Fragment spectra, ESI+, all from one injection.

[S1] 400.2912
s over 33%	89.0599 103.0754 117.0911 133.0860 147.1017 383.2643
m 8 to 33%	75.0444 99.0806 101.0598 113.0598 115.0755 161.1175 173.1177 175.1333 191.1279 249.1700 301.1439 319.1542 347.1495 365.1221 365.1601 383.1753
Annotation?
C18H42NO8+; most likely C18H38O8 as [M+NH4]+. No structure assigned. Elutes at 5.3 min.
Peak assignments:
- 75.0444 = C3H7O2+
- 89.0599 = C4H9O2+
- 99.0806 = C6H11O+
- 101.0598 = C5H9O2+
- 103.0754 = C5H11O2+
- 113.0598 = C6H9O2+
- 115.0755 = C6H11O2+
- 117.0911 = C6H13O2+
- 133.0860 = C6H13O3+
- 147.1017 = C7H15O3+
- 161.1175 = C8H17O3+
- 173.1177 = C9H17O3+
- 175.1333 = C9H19O3+
- 191.1279 = C9H19O4+
- 383.2643 = C18H39O8+ loss of NH3

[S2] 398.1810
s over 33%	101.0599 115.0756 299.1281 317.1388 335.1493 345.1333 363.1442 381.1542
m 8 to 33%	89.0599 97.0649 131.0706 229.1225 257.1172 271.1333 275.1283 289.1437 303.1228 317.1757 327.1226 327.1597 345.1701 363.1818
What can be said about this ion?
C19H28NO8+; most likely C19H24O8 as [M+NH4]+. No structure assigned. Elutes at 5.2 min.
Peak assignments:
- 89.0599 = C4H9O2+
- 97.0649 = C6H9O+
- 101.0599 = C5H9O2+
- 115.0756 = C6H11O2+
- 131.0706 = C6H11O3+
- 229.1225 = C15H17O2+
- 257.1172 = C16H17O3+
- 271.1333 = C17H19O3+
- 275.1283 = C16H19O4+
- 289.1437 = C17H21O4+
- 299.1281 = C18H19O4+ loss of CH9NO4
- 303.1228 = C17H19O5+ loss of C2H9NO3
- 317.1388 = C18H21O5+ loss of CH7NO3
- 327.1226 = C19H19O5+ loss of H9NO3
- 335.1493 = C18H23O6+ loss of CH5NO2
- 345.1333 = C19H21O6+ loss of 2 H2O + NH3
- 363.1442 = C19H23O7+ loss of H2O + NH3
- 381.1542 = C19H25O8+ loss of NH3

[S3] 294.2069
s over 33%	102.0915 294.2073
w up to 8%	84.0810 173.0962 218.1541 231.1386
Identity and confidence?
Level 4: C17H27NO3 | [M+H]+. Elutes at 5.2 min.
Peak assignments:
- 84.0810 = C5H10N+
- 102.0915 = C5H12NO+
- 218.1541 = C14H20NO+ loss of C3H8O2
- 231.1386 = C15H19O2+ loss of C2H9NO
- 294.2073 = precursor

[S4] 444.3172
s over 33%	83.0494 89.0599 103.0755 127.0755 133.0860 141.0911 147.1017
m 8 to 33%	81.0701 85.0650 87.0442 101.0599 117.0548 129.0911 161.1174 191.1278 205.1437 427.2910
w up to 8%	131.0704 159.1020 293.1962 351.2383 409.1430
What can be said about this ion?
C20H46NO9+; most likely C20H42O9 as [M+NH4]+. No structure assigned. Elutes at 5.3 min.
Peak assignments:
- 81.0701 = C6H9+
- 83.0494 = C5H7O+
- 85.0650 = C5H9O+
- 87.0442 = C4H7O2+
- 89.0599 = C4H9O2+
- 101.0599 = C5H9O2+
- 103.0755 = C5H11O2+
- 117.0548 = C5H9O3+
- 127.0755 = C7H11O2+
- 129.0911 = C7H13O2+
- 131.0704 = C6H11O3+
- 133.0860 = C6H13O3+
- 141.0911 = C8H13O2+
- 147.1017 = C7H15O3+
- 159.1020 = C8H15O3+
- 161.1174 = C8H17O3+
- 191.1278 = C9H19O4+
- 205.1437 = C10H21O4+
- 351.2383 = C17H35O7+ loss of C3H11NO2
- 427.2910 = C20H43O9+ loss of NH3

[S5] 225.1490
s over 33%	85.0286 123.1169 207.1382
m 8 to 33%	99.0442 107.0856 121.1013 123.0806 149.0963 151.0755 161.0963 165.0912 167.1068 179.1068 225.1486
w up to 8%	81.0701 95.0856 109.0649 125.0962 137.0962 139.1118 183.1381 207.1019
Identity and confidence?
Composition C13H21O3+; not identified further. Elutes at 5.2 min.
Peak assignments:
- 81.0701 = C6H9+
- 85.0286 = C4H5O2+
- 95.0856 = C7H11+
- 99.0442 = C5H7O2+
- 107.0856 = C8H11+
- 109.0649 = C7H9O+
- 121.1013 = C9H13+
- 123.0806 = C8H11O+
- 123.1169 = C9H15+
- 125.0962 = C8H13O+
- 137.0962 = C9H13O+ loss of C4H8O2
- 139.1118 = C9H15O+ loss of C4H6O2
- 149.0963 = C10H13O+ loss of C3H8O2
- 151.0755 = C9H11O2+ loss of C4H10O
- 161.0963 = C11H13O+ loss of C2H8O2
- 165.0912 = C10H13O2+ loss of C3H8O
- 167.1068 = C10H15O2+ loss of C3H6O
- 179.1068 = C11H15O2+ loss of C2H6O
- 183.1381 = C11H19O2+ loss of C2H2O
- 207.1382 = C13H19O2+ loss of H2O
- 225.1486 = precursor

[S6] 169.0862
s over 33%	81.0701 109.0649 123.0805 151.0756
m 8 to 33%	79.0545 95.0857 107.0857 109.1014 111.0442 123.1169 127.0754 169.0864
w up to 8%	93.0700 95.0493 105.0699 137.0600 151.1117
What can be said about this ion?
Composition C9H13O3+; not identified further. Elutes at 5.3 min.
Peak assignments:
- 79.0545 = C6H7+ loss of C3H6O3
- 81.0701 = C6H9+ loss of C3H4O3
- 93.0700 = C7H9+ loss of C2H4O3
- 95.0493 = C6H7O+ loss of C3H6O2
- 95.0857 = C7H11+ loss of C2H2O3
- 105.0699 = C8H9+ loss of CH2O2 + H2O
- 107.0857 = C8H11+ loss of CH2O3
- 109.0649 = C7H9O+ loss of C2H4O2
- 111.0442 = C6H7O2+ loss of C3H6O
- 123.0805 = C8H11O+ loss of CH2O2
- 127.0754 = C7H11O2+ loss of C2H2O
- 137.0600 = C8H9O2+ loss of CH4O
- 151.0756 = C9H11O2+ loss of H2O
- 169.0864 = precursor

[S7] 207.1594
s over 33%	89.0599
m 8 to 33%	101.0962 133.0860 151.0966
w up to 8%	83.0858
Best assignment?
Composition C10H23O4+; not identified further. Class: Organooxygen compounds. Elutes at 5.3 min.
Peak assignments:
- 83.0858 = C6H11+
- 89.0599 = C4H9O2+
- 101.0962 = C6H13O+
- 133.0860 = C6H13O3+ loss of C4H10O
- 151.0966 = C6H15O4+ loss of C4H8

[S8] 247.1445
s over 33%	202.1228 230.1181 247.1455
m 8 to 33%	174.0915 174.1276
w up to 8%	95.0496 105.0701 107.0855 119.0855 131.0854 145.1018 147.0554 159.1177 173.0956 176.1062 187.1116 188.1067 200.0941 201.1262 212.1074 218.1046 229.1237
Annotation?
Composition C14H19N2O2+; not identified further. Elutes at 5.1 min.
Peak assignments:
- 95.0496 = C6H7O+
- 105.0701 = C8H9+
- 107.0855 = C8H11+
- 119.0855 = C9H11+
- 131.0854 = C10H11+
- 145.1018 = C11H13+
- 147.0554 = C8H7N2O+
- 159.1177 = C12H15+ loss of C2H4N2O2
- 173.0956 = C12H13O+ loss of C2H6N2O
- 174.0915 = C11H12NO+ loss of C3H7NO
- 174.1276 = C12H16N+ loss of C2H3NO2
- 176.1062 = C11H14NO+ loss of C3H5NO
- 187.1116 = C13H15O+ loss of CH4N2O
- 188.1067 = C12H14NO+ loss of C2H5NO
- 202.1228 = C13H16NO+ loss of CH3NO
- 212.1074 = C14H14NO+ loss of H2O + NH3
- 230.1181 = C14H16NO2+ loss of NH3
- 247.1455 = precursor

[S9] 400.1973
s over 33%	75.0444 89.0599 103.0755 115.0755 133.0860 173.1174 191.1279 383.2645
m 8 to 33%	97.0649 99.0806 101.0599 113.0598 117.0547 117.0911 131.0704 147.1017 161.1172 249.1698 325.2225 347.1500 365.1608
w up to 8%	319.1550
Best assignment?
C19H30NO8+; most likely C19H26O8 as [M+NH4]+. No structure assigned. Elutes at 5.2 min.
Peak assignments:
- 75.0444 = C3H7O2+
- 89.0599 = C4H9O2+
- 97.0649 = C6H9O+
- 99.0806 = C6H11O+
- 101.0599 = C5H9O2+
- 103.0755 = C5H11O2+
- 113.0598 = C6H9O2+
- 115.0755 = C6H11O2+
- 117.0547 = C5H9O3+
- 117.0911 = C6H13O2+
- 131.0704 = C6H11O3+
- 133.0860 = C6H13O3+
- 147.1017 = C7H15O3+
- 161.1172 = C8H17O3+
- 173.1174 = C9H17O3+
- 191.1279 = C9H19O4+
- 249.1698 = C12H25O5+
- 319.1550 = C18H23O5+ loss of CH7NO3
- 347.1500 = C19H23O6+ loss of 2 H2O + NH3
- 365.1608 = C19H25O7+ loss of H2O + NH3

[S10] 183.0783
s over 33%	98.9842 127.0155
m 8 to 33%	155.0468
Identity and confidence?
C6H15O4P, seen as [M+H]+; assigned to Triethyl phosphate, CCOP(=O)(OCC)OCC. Class: Organic phosphoric acids and derivatives. Elutes at 5.4 min.
Peak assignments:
- 98.9842 = H4O4P+ loss of C6H12
- 127.0155 = C2H8O4P+ loss of C4H8
- 155.0468 = C4H12O4P+ loss of C2H4
Candidates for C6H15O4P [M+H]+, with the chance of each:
- Triethyl phosphate, CCOP(=O)(OCC)OCC (0.98)
- something else (0.02)

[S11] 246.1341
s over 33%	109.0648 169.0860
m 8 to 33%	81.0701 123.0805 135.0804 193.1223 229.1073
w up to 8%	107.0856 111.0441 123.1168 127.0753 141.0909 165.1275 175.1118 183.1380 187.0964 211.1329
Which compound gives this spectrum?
C11H20NO5+; most likely C11H16O5 as [M+NH4]+. No structure assigned. Elutes at 5.3 min.
Peak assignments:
- 81.0701 = C6H9+
- 107.0856 = C8H11+
- 109.0648 = C7H9O+
- 111.0441 = C6H7O2+
- 123.0805 = C8H11O+
- 123.1168 = C9H15+
- 127.0753 = C7H11O2+
- 135.0804 = C9H11O+
- 141.0909 = C8H13O2+
- 169.0860 = C9H13O3+ loss of C2H7NO2
- 187.0964 = C9H15O4+ loss of C2H5NO
- 229.1073 = C11H17O5+ loss of NH3

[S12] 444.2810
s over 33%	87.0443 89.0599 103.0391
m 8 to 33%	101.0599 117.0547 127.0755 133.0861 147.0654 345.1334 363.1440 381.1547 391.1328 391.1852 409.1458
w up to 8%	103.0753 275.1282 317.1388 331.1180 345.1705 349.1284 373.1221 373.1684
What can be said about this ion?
C19H42NO10+; most likely C19H38O10 as [M+NH4]+. No structure assigned. Elutes at 5.1 min.
Peak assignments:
- 87.0443 = C4H7O2+
- 89.0599 = C4H9O2+
- 101.0599 = C5H9O2+
- 103.0391 = C4H7O3+
- 103.0753 = C5H11O2+
- 117.0547 = C5H9O3+
- 127.0755 = C7H11O2+
- 133.0861 = C6H13O3+
- 147.0654 = C6H11O4+

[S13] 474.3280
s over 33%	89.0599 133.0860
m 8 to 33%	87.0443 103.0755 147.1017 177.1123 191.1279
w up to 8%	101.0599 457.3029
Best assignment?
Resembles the [M+NH4]+ spectrum of undecaethylene glycol (OCCOCCOCCOCCOCCOCCOCCOCCOCCOCCOCCO, m/z 520.3328); the precursor differs by -CH2O2. That gives C21H44O10 ([M+NH4]+). The formula is firmer than the structure. Elutes at 5.1 min.
Peak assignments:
- 87.0443 = C4H7O2+
- 89.0599 = C4H9O2+
- 133.0860 = C6H13O3+
- 177.1123 = C8H17O4+

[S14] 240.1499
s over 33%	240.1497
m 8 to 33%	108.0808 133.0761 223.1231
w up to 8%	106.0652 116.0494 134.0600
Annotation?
Putatively Ditolylguanidine (C15H17N3, [M+H]+): Cc1ccccc1N=C(N)Nc1ccccc1C A positional isomer or stereoisomer could give the same spectrum. Compound class: Benzenoids / Benzene and substituted derivatives. Elutes at 5.2 min.
Peak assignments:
- 106.0652 = C7H8N+ (piece *Nc1ccccc1C)
- 108.0808 = C7H10N+ (piece *Nc1ccccc1C)
- 116.0494 = C8H6N+
- 133.0761 = C8H9N2+ (piece *C(N)=Nc1ccccc1C)
- 223.1231 = C15H15N2+ loss of NH3
- 240.1497 = precursor

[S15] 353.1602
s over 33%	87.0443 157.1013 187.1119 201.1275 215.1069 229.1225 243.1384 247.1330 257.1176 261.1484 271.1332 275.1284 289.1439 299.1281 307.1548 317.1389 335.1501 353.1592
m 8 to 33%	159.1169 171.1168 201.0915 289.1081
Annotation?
C18H25O7+; most likely C18H24O7 as [M+H]+. No structure assigned. Elutes at 5.2 min.
Peak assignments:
- 87.0443 = C4H7O2+
- 157.1013 = C12H13+
- 159.1169 = C12H15+
- 171.1168 = C13H15+
- 187.1119 = C13H15O+
- 201.0915 = C13H13O2+
- 201.1275 = C14H17O+
- 215.1069 = C14H15O2+
- 229.1225 = C15H17O2+
- 243.1384 = C16H19O2+
- 247.1330 = C15H19O3+
- 257.1176 = C16H17O3+ loss of C2H8O4
- 261.1484 = C16H21O3+ loss of C2H4O4
- 271.1332 = C17H19O3+ loss of CH6O4
- 275.1284 = C16H19O4+ loss of C2H6O3
- 289.1081 = C16H17O5+ loss of C2H8O2
- 289.1439 = C17H21O4+ loss of CH2O2 + H2O
- 299.1281 = C18H19O4+ loss of 3 H2O
- 307.1548 = C17H23O5+ loss of CH2O2
- 317.1389 = C18H21O5+ loss of 2 H2O
- 335.1501 = C18H23O6+ loss of H2O
- 353.1592 = precursor

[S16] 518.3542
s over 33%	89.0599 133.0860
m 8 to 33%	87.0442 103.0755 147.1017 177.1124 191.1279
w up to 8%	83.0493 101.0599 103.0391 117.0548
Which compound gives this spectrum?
C23H52NO11+; most likely C23H48O11 as [M+NH4]+. No structure assigned. Class: Organooxygen compounds. Elutes at 5.2 min.
Peak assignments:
- 83.0493 = C5H7O+
- 87.0442 = C4H7O2+
- 89.0599 = C4H9O2+
- 101.0599 = C5H9O2+
- 103.0391 = C4H7O3+
- 103.0755 = C5H11O2+
- 117.0548 = C5H9O3+
- 133.0860 = C6H13O3+
- 147.1017 = C7H15O3+
- 177.1124 = C8H17O4+
- 191.1279 = C9H19O4+

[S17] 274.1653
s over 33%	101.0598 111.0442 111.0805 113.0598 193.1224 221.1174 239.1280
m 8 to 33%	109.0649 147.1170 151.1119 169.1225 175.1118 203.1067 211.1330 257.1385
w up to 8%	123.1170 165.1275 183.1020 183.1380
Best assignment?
C13H24NO5+; most likely C13H20O5 as [M+NH4]+. No structure assigned. Elutes at 5.1 min.
Peak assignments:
- 101.0598 = C5H9O2+
- 109.0649 = C7H9O+
- 111.0442 = C6H7O2+
- 111.0805 = C7H11O+
- 113.0598 = C6H9O2+
- 123.1170 = C9H15+
- 147.1170 = C11H15+
- 151.1119 = C10H15O+
- 165.1275 = C11H17O+
- 169.1225 = C10H17O2+
- 175.1118 = C12H15O+ loss of CH9NO4
- 183.1020 = C10H15O3+ loss of C3H9NO2
- 183.1380 = C11H19O2+ loss of C2H5NO3
- 193.1224 = C12H17O2+ loss of CH7NO3
- 203.1067 = C13H15O2+ loss of H9NO3
- 211.1330 = C12H19O3+ loss of CH5NO2
- 221.1174 = C13H17O3+ loss of 2 H2O + NH3
- 239.1280 = C13H19O4+ loss of H2O + NH3
- 257.1385 = C13H21O5+ loss of NH3
Candidates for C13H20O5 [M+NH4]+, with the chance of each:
- CC1CC(C)(C2OC(=O)C(C)C(O)C2C)OC1=O (0.37)
- CC(=O)C1(C)CC2(O)CC(C)(C(C)=O)OC2(C)O1 (0.08)
- something else (0.55)

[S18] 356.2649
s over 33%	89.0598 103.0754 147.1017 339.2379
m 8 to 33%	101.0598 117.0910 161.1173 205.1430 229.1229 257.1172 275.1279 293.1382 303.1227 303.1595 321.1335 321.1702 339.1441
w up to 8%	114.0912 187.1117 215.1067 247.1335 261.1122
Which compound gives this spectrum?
C16H38NO7+; most likely C16H34O7 as [M+NH4]+. No structure assigned. Class: Organooxygen compounds. Elutes at 5.0 min.
Peak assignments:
- 89.0598 = C4H9O2+
- 101.0598 = C5H9O2+
- 103.0754 = C5H11O2+
- 117.0910 = C6H13O2+
- 147.1017 = C7H15O3+
- 161.1173 = C8H17O3+
- 187.1117 = C13H15O+
- 339.2379 = C16H35O7+ loss of NH3

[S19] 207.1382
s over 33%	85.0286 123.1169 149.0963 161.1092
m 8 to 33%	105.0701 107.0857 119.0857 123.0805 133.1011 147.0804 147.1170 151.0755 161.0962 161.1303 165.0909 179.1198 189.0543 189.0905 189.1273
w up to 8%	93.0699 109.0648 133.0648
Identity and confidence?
Composition C13H19O2+; not identified further. Elutes at 5.2 min.
Peak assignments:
- 85.0286 = C4H5O2+
- 93.0699 = C7H9+
- 105.0701 = C8H9+
- 107.0857 = C8H11+
- 109.0648 = C7H9O+ loss of C6H10O
- 119.0857 = C9H11+ loss of C4H8O2
- 123.0805 = C8H11O+ loss of C5H8O
- 123.1169 = C9H15+ loss of C4H4O2
- 133.0648 = C9H9O+ loss of C4H10O
- 133.1011 = C10H13+ loss of C3H6O2
- 147.0804 = C10H11O+ loss of C3H8O
- 147.1170 = C11H15+ loss of C2H4O2
- 149.0963 = C10H13O+ loss of C3H6O
- 151.0755 = C9H11O2+ loss of C4H8
- 161.0962 = C11H13O+ loss of C2H6O
- 165.0909 = C10H13O2+ loss of C3H6
- 189.1273 = C13H17O+ loss of H2O
Candidates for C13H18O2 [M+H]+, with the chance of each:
- CC1=C(C(=O)C=CCO)C(C)(C)CC=C1 (0.16)
- CC(=O)C=C(O)C1=C(C)C=CCC1(C)C (0.09)
- something else (0.75)

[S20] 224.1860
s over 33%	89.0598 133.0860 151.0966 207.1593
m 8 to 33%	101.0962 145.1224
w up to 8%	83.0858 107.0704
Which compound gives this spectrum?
C10H22O4, seen as [M+NH4]+; assigned to Triethylene glycol monobutyl ether, CCCCOCCOCCOCCO. Class: Organooxygen compounds. Elutes at 5.3 min.
Peak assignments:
- 83.0858 = C6H11+
- 89.0598 = C4H9O2+ (piece *CCOCCO)
- 101.0962 = C6H13O+ (piece *CCOCCCC)
- 107.0704 = C4H11O3+ (piece *OCCOCCO)
- 145.1224 = C8H17O2+ (piece *CCOCCOCCCC)
- 151.0966 = C6H15O4+ (piece *OCCOCCOCCO)
- 207.1593 = C10H23O4+ loss of NH3
Candidates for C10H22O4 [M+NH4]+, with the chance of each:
- Triethylene glycol monobutyl ether, CCCCOCCOCCOCCO (0.96)
- something else (0.04)

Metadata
Source given for the study: environmental samples
Mass spectrometer: Q Exactive
Preparation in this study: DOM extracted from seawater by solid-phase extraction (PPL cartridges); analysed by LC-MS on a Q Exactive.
Run details: method: Q Exactive LC-MS; setting: coral reef; material: coral reef seawater dissolved organic matter; extract: solid-phase extraction (PPL)
Dataset: DOM - Curacao Coral Reef
